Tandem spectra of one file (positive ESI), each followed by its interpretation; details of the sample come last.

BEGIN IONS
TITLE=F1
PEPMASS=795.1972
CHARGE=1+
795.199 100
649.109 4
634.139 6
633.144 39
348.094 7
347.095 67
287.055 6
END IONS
Ion formula C33H40NaO21+; adduct and structure open. (p = 0.99). RT 177 s.
Peak formulas, by exact mass: 795.199 = C33H40NaO21+ (precursor); 633.144 = C29H29O16+; 347.095 = C12H20NaO10+; 287.055 = C15H11O6+

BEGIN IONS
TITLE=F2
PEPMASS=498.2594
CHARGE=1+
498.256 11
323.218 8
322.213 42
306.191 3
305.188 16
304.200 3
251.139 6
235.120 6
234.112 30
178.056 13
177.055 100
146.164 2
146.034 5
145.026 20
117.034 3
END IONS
[M+H]+ of Di-feruloyl-spermidine (C27H35N3O6); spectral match. COc1cc(C=CC(=O)NCCCCNCCCNC(=O)C=Cc2ccc(O)c(OC)c2)ccc1O. RT 231 s.
Peak formulas, by exact mass: 498.256 = C27H36N3O6+ (precursor); 322.213 = C17H28N3O3+; 305.188 = C20H23N3+•; 234.112 = C13H16NO3+ from *CCCNC(=O)C=Cc1ccc(O)c(OC)c1; 177.055 = C10H9O3+ feruloyl acylium

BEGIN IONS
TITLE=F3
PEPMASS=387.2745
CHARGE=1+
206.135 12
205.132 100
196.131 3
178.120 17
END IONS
Ion formula C20H36N4NaO2+; adduct and structure open. (p = 0.98). RT 247 s.
Peak formulas, by exact mass: 205.132 = C10H18N2NaO+; 178.120 = C9H17NNaO+

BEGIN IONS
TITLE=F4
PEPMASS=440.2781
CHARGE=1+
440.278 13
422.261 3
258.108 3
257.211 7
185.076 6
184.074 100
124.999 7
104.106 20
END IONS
Fragments are those of a lysophosphatidylcholine. Mass fits LPC 12:0, C20H42NO7P, as [M+H]+. RT 349 s.
Peak formulas, by exact mass: 440.278 = C20H43NO7P+ (precursor); 257.211 = C15H29O3+; 184.074 = C5H15NO4P+; 124.999 = C2H6O4P+; 104.106 = C5H14NO+

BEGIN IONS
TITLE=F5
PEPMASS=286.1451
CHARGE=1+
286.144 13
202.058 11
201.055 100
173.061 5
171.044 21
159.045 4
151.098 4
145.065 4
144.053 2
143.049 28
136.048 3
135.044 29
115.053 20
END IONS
Neutral formula C17H19NO3 ([M+H]+); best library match Piperine, SMILES c1cc2c(cc1C=CC=CC(=O)N1CCCCC1)OCO2. RT 362 s.
Peak formulas, by exact mass: 286.144 = C17H20NO3+ (precursor); 201.055 = C12H9O3+ from *C(=O)C=CC=Cc1ccc2c(c1)OCO2; 171.044 = C11H7O2+; 143.049 = C10H7O+; 135.044 = C8H7O2+; 115.053 = C9H7+

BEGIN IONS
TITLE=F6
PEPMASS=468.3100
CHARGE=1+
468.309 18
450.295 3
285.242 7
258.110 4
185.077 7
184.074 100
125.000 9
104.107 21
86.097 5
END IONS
Level 3: LPC 14:0 | C22H46NO7P | [M+H]+. RT 385 s.
Peak formulas, by exact mass: 468.309 = C22H47NO7P+ (precursor); 285.242 = C17H33O3+; 184.074 = C5H15NO4P+; 125.000 = C2H6O4P+; 104.107 = C5H14NO+; 86.097 = C5H12N+

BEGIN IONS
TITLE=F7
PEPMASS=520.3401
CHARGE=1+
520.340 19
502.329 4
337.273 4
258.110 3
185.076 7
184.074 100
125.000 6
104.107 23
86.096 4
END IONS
LPC 18:2, C26H50NO7P, [M+H]+; lysophosphatidylcholine by its class-specific fragments. RT 409 s.
Peak formulas, by exact mass: 520.340 = C26H51NO7P+ (precursor); 184.074 = C5H15NO4P+; 125.000 = C2H6O4P+; 104.107 = C5H14NO+; 86.096 = C5H12N+

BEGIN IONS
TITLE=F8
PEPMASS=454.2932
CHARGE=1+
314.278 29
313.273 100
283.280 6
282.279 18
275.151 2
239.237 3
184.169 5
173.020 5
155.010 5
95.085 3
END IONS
Level 3: LPE 16:0 | C21H44NO7P | [M+H]+. RT 419 s.
Peak formulas, by exact mass: 313.273 = C19H37O3+; 282.279 = C18H36NO+; 184.169 = C11H22NO+; 173.020 = C3H10O6P+; 155.010 = C3H8O5P+

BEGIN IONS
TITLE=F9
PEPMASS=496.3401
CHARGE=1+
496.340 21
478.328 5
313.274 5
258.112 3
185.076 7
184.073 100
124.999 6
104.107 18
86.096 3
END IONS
Level 3: LPC 16:0 | C24H50NO7P | [M+H]+. RT 421 s.
Peak formulas, by exact mass: 496.340 = C24H51NO7P+ (precursor); 478.328 = C24H49NO6P+ (H2O lost); 313.274 = C19H37O3+; 184.073 = C5H15NO4P+; 124.999 = C2H6O4P+; 104.107 = C5H14NO+

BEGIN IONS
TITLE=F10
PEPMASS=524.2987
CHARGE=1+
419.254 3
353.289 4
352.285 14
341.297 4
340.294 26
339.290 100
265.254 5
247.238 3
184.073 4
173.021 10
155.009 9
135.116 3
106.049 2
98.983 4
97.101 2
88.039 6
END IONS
Tentative: LPS 18:1 (C24H46NO9P, [M+H]+). The chain is known only by its carbons and double bonds. RT 423 s.
Peak formulas, by exact mass: 352.285 = C21H38NO3+; 339.290 = C21H39O3+; 173.021 = C3H10O6P+; 106.049 = C3H8NO3+; 98.983 = H4O4P+; 88.039 = C3H6NO2+

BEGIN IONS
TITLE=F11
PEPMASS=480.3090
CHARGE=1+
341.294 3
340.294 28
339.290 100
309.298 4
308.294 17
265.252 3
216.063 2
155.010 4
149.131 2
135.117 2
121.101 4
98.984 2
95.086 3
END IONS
Fragments are those of a lysophosphatidylethanolamine. Mass fits LPE 18:1, C23H46NO7P, as [M+H]+. RT 429 s.
Peak formulas, by exact mass: 339.290 = C21H39O3+; 308.294 = C20H38NO+; 155.010 = C3H8O5P+

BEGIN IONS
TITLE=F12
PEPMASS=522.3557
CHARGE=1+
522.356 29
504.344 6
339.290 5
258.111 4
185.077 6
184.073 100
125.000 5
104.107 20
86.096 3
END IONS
[M+H]+ of LPC 18:1, C26H52NO7P (rule-based lipid annotation). RT 431 s.
Peak formulas, by exact mass: 522.356 = C26H53NO7P+ (precursor); 504.344 = C26H51NO6P+ (H2O lost); 184.073 = C5H15NO4P+; 125.000 = C2H6O4P+; 104.107 = C5H14NO+

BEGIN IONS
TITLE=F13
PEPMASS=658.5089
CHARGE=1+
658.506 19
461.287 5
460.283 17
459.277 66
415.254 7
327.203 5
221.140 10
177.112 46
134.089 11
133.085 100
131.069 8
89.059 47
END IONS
Ion C33H72NO11+, likely [M+NH4]+ of C33H68O11; structure open. (p = 0.92). RT 484 s.
Peak formulas, by exact mass: 658.506 = C33H72NO11+ (precursor); 415.254 = C18H39O10+; 177.112 = C8H17O4+; 133.085 = C6H13O3+; 131.069 = C6H11O3+; 89.059 = C4H9O2+
Chance of each structure for C33H68O11 [M+NH4]+: CCCCCCCCCCCC(C)OCCOCCOCCOCCOCCOCCOCCOCCOCCOCCO 0.13; C13-Alcohol-10-ethoxylate, CCCCCCCCCCCCCOCCOCCOCCOCCOCCOCCOCCOCCOCCOCCO 0.11; other 0.76

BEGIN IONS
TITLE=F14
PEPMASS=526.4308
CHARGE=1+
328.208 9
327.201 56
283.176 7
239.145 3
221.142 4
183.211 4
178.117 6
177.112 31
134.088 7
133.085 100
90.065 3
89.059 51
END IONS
Ion C27H60NO8+, likely [M+NH4]+ of C27H56O8; structure open. Class: Organooxygen compounds. (p = 0.97). RT 488 s.
Peak formulas, by exact mass: 327.201 = C14H31O8+; 283.176 = C12H27O7+
Chance of each structure for C27H56O8 [M+NH4]+: CCCCCCCCCCCCCOCCOCCOCCOCCOCCOCCOCCO 0.19; CCCCCCCCCCCC(C)OCCOCCOCCOCCOCCOCCOCCO (in silico) 0.10; other 0.71

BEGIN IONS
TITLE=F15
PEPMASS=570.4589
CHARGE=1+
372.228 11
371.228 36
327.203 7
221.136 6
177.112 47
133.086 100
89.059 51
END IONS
Ion C29H64NO9+, likely [M+NH4]+ of C29H60O9; structure open. (p = 0.95). RT 488 s.
Peak formulas, by exact mass: 371.228 = C16H35O9+; 177.112 = C8H17O4+; 133.086 = C6H13O3+; 89.059 = C4H9O2+
Chance of each structure for C29H60O9 [M+NH4]+: CCCCCCCCCCCC(C)OCCOCCOCCOCCOCCOCCOCCOCCO 0.26; CCCCCCCCCCCCCOCCOCCOCCOCCOCCOCCOCCOCCO 0.14; CCCCCCCCCCC(CC)OCCOCCOCCOCCOCCOCCOCCOCCO (in silico) 0.04; CCCCCCC(CCCCCC)OCCOCCOCCOCCOCCOCCOCCOCCO (in silico) 0.03; other 0.53

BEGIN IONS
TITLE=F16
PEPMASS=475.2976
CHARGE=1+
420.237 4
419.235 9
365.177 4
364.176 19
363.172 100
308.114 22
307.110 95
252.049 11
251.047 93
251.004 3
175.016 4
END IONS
Ion C28H44O4P+, likely [M+H]+ of C28H43O4P; structure open. (p = 0.90). RT 499 s.
Peak formulas, by exact mass: 419.235 = C24H36O4P+ (C4H8 lost); 363.172 = C20H28O4P+; 307.110 = C16H20O4P+; 251.047 = C12H12O4P+
Chance of each structure for C28H43O4P [M+H]+: bis(2,4-ditert-butylphenyl) hydrogen phosphate, CC(C)(C)c1ccc(OP(=O)(O)Oc2ccc(C(C)(C)C)cc2C(C)(C)C)c(C(C)(C)C)c1 0.30; bis(2,6-ditert-butylphenyl) hydrogen phosphate, CC(C)(C)c1cccc(C(C)(C)C)c1OP(=O)(O)Oc1c(C(C)(C)C)cccc1C(C)(C)C 0.07; CC(C)(C)CC(C)(C)c1ccc(OP(=O)(O)Oc2ccc(C(C)(C)CC(C)(C)C)cc2)cc1 0.04; bis(3,5-ditert-butylphenyl) hydrogen phosphate, CC(C)(C)c1cc(OP(=O)(O)Oc2cc(C(C)(C)C)cc(C(C)(C)C)c2)cc(C(C)(C)C)c1 0.03; other 0.56

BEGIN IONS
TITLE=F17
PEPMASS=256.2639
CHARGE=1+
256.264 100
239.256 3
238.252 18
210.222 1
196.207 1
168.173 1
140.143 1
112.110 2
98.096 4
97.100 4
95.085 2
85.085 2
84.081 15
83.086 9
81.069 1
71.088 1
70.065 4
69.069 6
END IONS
Ion C16H34NO+, likely [M+H]+ of C16H33NO; structure open. (p = 0.98). RT 551 s.
Peak formulas, by exact mass: 256.264 = C16H34NO+ (precursor); 238.252 = C16H32N+ (H2O lost); 210.222 = C14H28N+ (C2H6O lost); 140.143 = C9H18N+; 98.096 = C6H12N+; 97.100 = C7H13+; 95.085 = C7H11+; 84.081 = C5H10N+; 83.086 = C6H11+; 81.069 = C6H9+; 70.065 = C4H8N+; 69.069 = C5H9+

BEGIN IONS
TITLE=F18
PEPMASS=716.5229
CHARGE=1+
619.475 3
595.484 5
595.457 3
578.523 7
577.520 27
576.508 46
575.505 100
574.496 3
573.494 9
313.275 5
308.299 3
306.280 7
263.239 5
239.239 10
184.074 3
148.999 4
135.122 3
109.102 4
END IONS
PE 34:2, C39H74NO8P, [M+H]+; phosphatidylethanolamine by its class-specific fragments. RT 575 s.
Peak formulas, by exact mass: 595.484 = C36H68O4P+; 577.520 = C37H69O4+; 306.280 = C20H36NO+

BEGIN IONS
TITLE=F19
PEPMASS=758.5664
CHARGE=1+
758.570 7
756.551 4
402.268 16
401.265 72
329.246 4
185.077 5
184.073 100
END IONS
Fragments are those of a phosphatidylcholine. Mass fits PC 34:2, C42H80NO8P, as [M+H]+. RT 580 s.
Peak formulas, by exact mass: 758.570 = C42H81NO8P+ (precursor); 401.265 = C18H42O7P+; 184.073 = C5H15NO4P+

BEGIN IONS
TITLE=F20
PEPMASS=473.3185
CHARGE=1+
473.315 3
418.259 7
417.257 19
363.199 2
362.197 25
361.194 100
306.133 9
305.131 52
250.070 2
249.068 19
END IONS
Ion C29H46O3P+, likely [M+H]+ of C29H45O3P; structure open. (p = 0.94). RT 588 s.
Peak formulas, by exact mass: 473.315 = C29H46O3P+ (precursor); 361.194 = C21H30O3P+; 249.068 = C13H14O3P+
Chance of each structure for C29H45O3P [M+H]+: CC(C)(C)c1ccc(OP(C)(=O)Oc2ccc(C(C)(C)C)cc2C(C)(C)C)c(C(C)(C)C)c1 0.25; bis(2,4-ditert-butylphenyl) methyl phosphite, COP(Oc1ccc(C(C)(C)C)cc1C(C)(C)C)Oc1ccc(C(C)(C)C)cc1C(C)(C)C 0.14; Cc1cc(C(C)(C)C)c(OP(O)Oc2ccc(C(C)(C)C)cc2C(C)(C)C)c(C(C)(C)C)c1 0.11; other 0.50

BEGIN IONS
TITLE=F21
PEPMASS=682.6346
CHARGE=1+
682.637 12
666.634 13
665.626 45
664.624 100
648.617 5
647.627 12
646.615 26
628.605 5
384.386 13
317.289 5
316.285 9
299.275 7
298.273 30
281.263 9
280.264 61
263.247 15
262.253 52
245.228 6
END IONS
Ion C42H84NO5+, likely [M+H]+ of C42H83NO5; structure open. (p = 0.99). RT 606 s.
Peak formulas, by exact mass: 682.637 = C42H84NO5+ (precursor); 664.624 = C42H82NO4+ (H2O lost); 316.285 = C18H38NO3+; 298.273 = C18H36NO2+; 280.264 = C18H34NO+; 262.253 = C18H32N+

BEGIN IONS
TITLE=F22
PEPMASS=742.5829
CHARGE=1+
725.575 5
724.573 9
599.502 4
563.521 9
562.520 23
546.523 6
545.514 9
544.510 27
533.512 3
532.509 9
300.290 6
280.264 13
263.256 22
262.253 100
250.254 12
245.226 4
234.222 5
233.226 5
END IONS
Ion C42H80NO9+, likely [M+H]+ of C42H79NO9; structure open. Class: Sphingolipids. (p = 1.00). RT 629 s.
Peak formulas, by exact mass: 724.573 = C42H78NO8+ (H2O lost); 562.520 = C36H68NO3+; 546.523 = C36H68NO2+; 544.510 = C36H66NO2+; 532.509 = C35H66NO2+; 300.290 = C18H38NO2+; 280.264 = C18H34NO+; 262.253 = C18H32N+; 245.226 = C18H29+; 234.222 = C16H28N+; 233.226 = C17H29+

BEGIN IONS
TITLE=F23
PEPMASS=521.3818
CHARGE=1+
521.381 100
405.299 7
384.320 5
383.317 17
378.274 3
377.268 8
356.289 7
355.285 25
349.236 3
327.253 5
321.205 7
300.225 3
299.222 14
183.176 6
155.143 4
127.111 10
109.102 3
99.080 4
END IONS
Ion C29H54NaO6+, likely [M+Na]+ of C29H54O6; structure open. (p = 0.99). RT 646 s.
Peak formulas, by exact mass: 521.381 = C29H54NaO6+ (precursor); 383.317 = C23H43O4+; 355.285 = C21H39O4+; 327.253 = C19H35O4+; 299.222 = C17H31O4+; 155.143 = C10H19O+; 127.111 = C8H15O+; 109.102 = C8H13+; 99.080 = C6H11O+

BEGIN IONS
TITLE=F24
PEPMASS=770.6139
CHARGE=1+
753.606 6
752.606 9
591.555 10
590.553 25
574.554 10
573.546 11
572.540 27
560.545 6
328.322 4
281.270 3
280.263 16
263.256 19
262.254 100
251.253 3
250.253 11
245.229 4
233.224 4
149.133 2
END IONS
Lipid HexCer 38:2;O3 (C44H83NO9, [M+H]+); chains and positions are not fixed. (p = 0.99). RT 661 s.
Peak formulas, by exact mass: 574.554 = C38H72NO2+; 572.540 = C38H70NO2+; 280.263 = C18H34NO+; 262.254 = C18H32N+; 250.253 = C17H32N+

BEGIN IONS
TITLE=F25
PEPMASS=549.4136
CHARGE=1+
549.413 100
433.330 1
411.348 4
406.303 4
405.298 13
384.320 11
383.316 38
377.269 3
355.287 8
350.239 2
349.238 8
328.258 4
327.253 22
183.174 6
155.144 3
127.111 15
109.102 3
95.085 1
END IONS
Ion C31H58NaO6+, likely [M+Na]+ of C31H58O6; structure open. (p = 1.00). RT 672 s.
Peak formulas, by exact mass: 549.413 = C31H58NaO6+ (precursor); 411.348 = C25H47O4+; 405.298 = C23H42NaO4+; 383.316 = C23H43O4+; 327.253 = C19H35O4+; 183.174 = C12H23O+; 127.111 = C8H15O+; 109.102 = C8H13+

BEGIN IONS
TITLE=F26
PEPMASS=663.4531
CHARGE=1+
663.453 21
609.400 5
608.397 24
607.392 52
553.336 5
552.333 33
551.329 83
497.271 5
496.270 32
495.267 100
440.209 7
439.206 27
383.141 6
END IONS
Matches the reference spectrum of Tris(2,4-di-tert-butylphenyl)phosphate. Formula C42H63O4P, ion [M+H]+, structure CC(C)(C)c1ccc(OP(=O)(Oc2ccc(C(C)(C)C)cc2C(C)(C)C)Oc2ccc(C(C)(C)C)cc2C(C)(C)C)c(C(C)(C)C)c1. RT 708 s.
Peak formulas, by exact mass: 663.453 = C42H64O4P+ (precursor); 607.392 = C38H56O4P+ (C4H8 lost); 551.329 = C34H48O4P+; 495.267 = C30H40O4P+; 383.141 = C22H24O4P+

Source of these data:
Source given for the study: food metagenome
Instrument: maXis
Study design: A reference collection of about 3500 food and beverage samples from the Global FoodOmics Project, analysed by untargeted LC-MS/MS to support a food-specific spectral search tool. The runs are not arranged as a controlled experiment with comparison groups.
Extract: ethanol
Material: food and beverage
Method: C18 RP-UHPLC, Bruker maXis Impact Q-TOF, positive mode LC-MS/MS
Project: Global Foodomics dataset 3500
Tags: food
